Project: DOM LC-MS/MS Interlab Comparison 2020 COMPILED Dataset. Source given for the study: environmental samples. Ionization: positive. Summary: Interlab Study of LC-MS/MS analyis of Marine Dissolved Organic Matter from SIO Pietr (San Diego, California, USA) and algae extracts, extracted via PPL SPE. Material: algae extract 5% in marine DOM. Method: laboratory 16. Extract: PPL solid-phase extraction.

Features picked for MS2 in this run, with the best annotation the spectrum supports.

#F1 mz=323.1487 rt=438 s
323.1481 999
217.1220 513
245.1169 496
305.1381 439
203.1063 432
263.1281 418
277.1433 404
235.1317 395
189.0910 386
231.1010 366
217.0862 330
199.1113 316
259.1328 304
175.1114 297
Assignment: Ion C17H23O6+, likely [M+H]+ of C17H22O6; structure open. Confidence 0.88.
Assigned peaks: m/z 175.1114 C12H15O+ loss of C5H8O5; m/z 189.0910 C12H13O2+ loss of C5H10O4; m/z 199.1113 C14H15O+ loss of C3H8O5; m/z 203.1063 C13H15O2+ loss of C4H8O4; m/z 217.0862 C13H13O3+ loss of C4H10O3; m/z 217.1220 C14H17O2+ loss of C3H6O4; m/z 231.1010 C14H15O3+ loss of C3H8O3; m/z 235.1317 C14H19O3+ loss of C3H4O3; m/z 245.1169 C15H17O3+ loss of C2H6O3; m/z 259.1328 C16H19O3+ loss of CH2O2 + H2O; m/z 263.1281 C15H19O4+ loss of C2H4O2; m/z 277.1433 C16H21O4+ loss of CH2O2; m/z 305.1381 C17H21O5+ loss of H2O; m/z 323.1481 C17H23O6+ (precursor)

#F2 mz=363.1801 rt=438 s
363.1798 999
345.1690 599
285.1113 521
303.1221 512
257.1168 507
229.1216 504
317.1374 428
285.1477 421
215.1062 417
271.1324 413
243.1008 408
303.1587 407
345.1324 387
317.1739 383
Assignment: Ion formula C20H27O6+; adduct and structure open. Confidence 1.00.
Assigned peaks: m/z 215.1062 C14H15O2+ loss of C6H12O4; m/z 229.1216 C15H17O2+ loss of C5H10O4; m/z 243.1008 C15H15O3+ loss of C5H12O3; m/z 257.1168 C16H17O3+ loss of C4H10O3; m/z 271.1324 C17H19O3+ loss of C3H8O3; m/z 285.1113 C17H17O4+ loss of C3H10O2; m/z 285.1477 C18H21O3+ loss of C2H6O3; m/z 303.1221 C17H19O5+ loss of C3H8O; m/z 303.1587 C18H23O4+ loss of C2H4O2; m/z 317.1374 C18H21O5+ loss of C2H6O; m/z 317.1739 C19H25O4+ loss of CH2O2; m/z 345.1690 C20H25O5+ loss of H2O; m/z 363.1798 C20H27O6+ (precursor)

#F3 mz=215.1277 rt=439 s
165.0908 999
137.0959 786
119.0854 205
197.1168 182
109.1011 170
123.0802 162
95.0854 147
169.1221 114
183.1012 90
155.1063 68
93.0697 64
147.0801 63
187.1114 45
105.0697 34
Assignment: Ion formula C11H19O4+; adduct and structure open. Confidence 1.00.
Assigned peaks: m/z 93.0697 C7H9+ loss of C4H10O4; m/z 95.0854 C7H11+ loss of C4H8O4; m/z 109.1011 C8H13+ loss of C3H6O4; m/z 119.0854 C9H11+ loss of C2H8O4; m/z 123.0802 C8H11O+ loss of C3H8O3; m/z 137.0959 C9H13O+ loss of C2H6O3; m/z 147.0801 C10H11O+ loss of CH8O3; m/z 155.1063 C9H15O2+ loss of C2H4O2; m/z 165.0908 C10H13O2+ loss of CH6O2; m/z 169.1221 C10H17O2+ loss of CH2O2; m/z 183.1012 C10H15O3+ loss of CH4O; m/z 197.1168 C11H17O3+ loss of H2O

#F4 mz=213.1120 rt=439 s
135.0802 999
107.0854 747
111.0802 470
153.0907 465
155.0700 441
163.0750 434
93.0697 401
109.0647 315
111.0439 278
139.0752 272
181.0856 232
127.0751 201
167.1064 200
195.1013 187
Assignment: Ion formula C11H17O4+; adduct and structure open. Confidence 1.00.
Assigned peaks: m/z 93.0697 C7H9+ loss of C4H8O4; m/z 107.0854 C8H11+ loss of C3H6O4; m/z 109.0647 C7H9O+ loss of C4H8O3; m/z 111.0439 C6H7O2+ loss of C5H10O2; m/z 111.0802 C7H11O+ loss of C4H6O3; m/z 127.0751 C7H11O2+ loss of C4H6O2; m/z 135.0802 C9H11O+ loss of C2H6O3; m/z 139.0752 C8H11O2+ loss of C3H6O2; m/z 153.0907 C9H13O2+ loss of C2H4O2; m/z 155.0700 C8H11O3+ loss of C3H6O; m/z 163.0750 C10H11O2+ loss of CH6O2; m/z 167.1064 C10H15O2+ loss of CH2O2; m/z 181.0856 C10H13O3+ loss of CH4O; m/z 195.1013 C11H15O3+ loss of H2O

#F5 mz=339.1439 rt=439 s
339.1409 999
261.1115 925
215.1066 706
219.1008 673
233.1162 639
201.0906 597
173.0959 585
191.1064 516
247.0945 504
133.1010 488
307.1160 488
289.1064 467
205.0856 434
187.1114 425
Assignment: Unassigned.

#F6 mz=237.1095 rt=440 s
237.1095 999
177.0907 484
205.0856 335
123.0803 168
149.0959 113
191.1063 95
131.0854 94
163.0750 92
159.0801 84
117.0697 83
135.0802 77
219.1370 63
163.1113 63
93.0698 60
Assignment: Ion C11H18NaO4+, likely [M+Na]+ of C11H18O4; structure open. This ion alone may not settle the call. Confidence 0.92.
Assigned peaks: m/z 93.0698 C7H9+ loss of C4H9NaO4; m/z 117.0697 C9H9+ loss of C2H9NaO4; m/z 123.0803 C8H11O+ loss of C3H7NaO3; m/z 131.0854 C10H11+ loss of CH7NaO4; m/z 135.0802 C9H11O+ loss of C2H7NaO3; m/z 149.0959 C10H13O+ loss of CH5NaO3; m/z 159.0801 C11H11O+ loss of H7NaO3; m/z 163.0750 C10H11O2+ loss of CH7NaO2; m/z 163.1113 C11H15O+ loss of H3NaO3; m/z 177.0907 C11H13O2+ loss of H5NaO2; m/z 237.1095 C11H18NaO4+ (precursor)

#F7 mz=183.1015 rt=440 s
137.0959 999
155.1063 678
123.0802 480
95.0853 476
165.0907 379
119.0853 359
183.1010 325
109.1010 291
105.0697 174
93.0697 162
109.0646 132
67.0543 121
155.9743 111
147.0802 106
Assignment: Ion formula C10H15O3+; adduct and structure open. Confidence 1.00.
Assigned peaks: m/z 67.0543 C5H7+ loss of C5H8O3; m/z 93.0697 C7H9+ loss of C3H6O3; m/z 95.0853 C7H11+ loss of C3H4O3; m/z 105.0697 C8H9+ loss of C2H6O3; m/z 109.0646 C7H9O+ loss of C3H6O2; m/z 109.1010 C8H13+ loss of C2H2O3; m/z 119.0853 C9H11+ loss of CH2O2 + H2O; m/z 123.0802 C8H11O+ loss of C2H4O2; m/z 137.0959 C9H13O+ loss of CH2O2; m/z 147.0802 C10H11O+ loss of 2 H2O; m/z 155.1063 C9H15O2+ loss of CO; m/z 165.0907 C10H13O2+ loss of H2O; m/z 183.1010 C10H15O3+ (precursor)

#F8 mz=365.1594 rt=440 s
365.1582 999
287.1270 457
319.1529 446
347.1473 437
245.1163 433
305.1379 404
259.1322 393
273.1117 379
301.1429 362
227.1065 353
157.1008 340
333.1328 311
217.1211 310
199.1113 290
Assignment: Ion formula C19H25O7+; adduct and structure open. Confidence 1.00.
Assigned peaks: m/z 157.1008 C12H13+; m/z 199.1113 C14H15O+ loss of C5H10O6; m/z 217.1211 C14H17O2+ loss of C5H8O5; m/z 227.1065 C15H15O2+ loss of C4H10O5; m/z 245.1163 C15H17O3+ loss of C4H8O4; m/z 259.1322 C16H19O3+ loss of C3H6O4; m/z 273.1117 C16H17O4+ loss of C3H8O3; m/z 287.1270 C17H19O4+ loss of C2H6O3; m/z 301.1429 C18H21O4+ loss of CH2O2 + H2O; m/z 305.1379 C17H21O5+ loss of C2H4O2; m/z 319.1529 C18H23O5+ loss of CH2O2; m/z 333.1328 C18H21O6+ loss of CH4O; m/z 347.1473 C19H23O6+ loss of H2O; m/z 365.1582 C19H25O7+ (precursor)
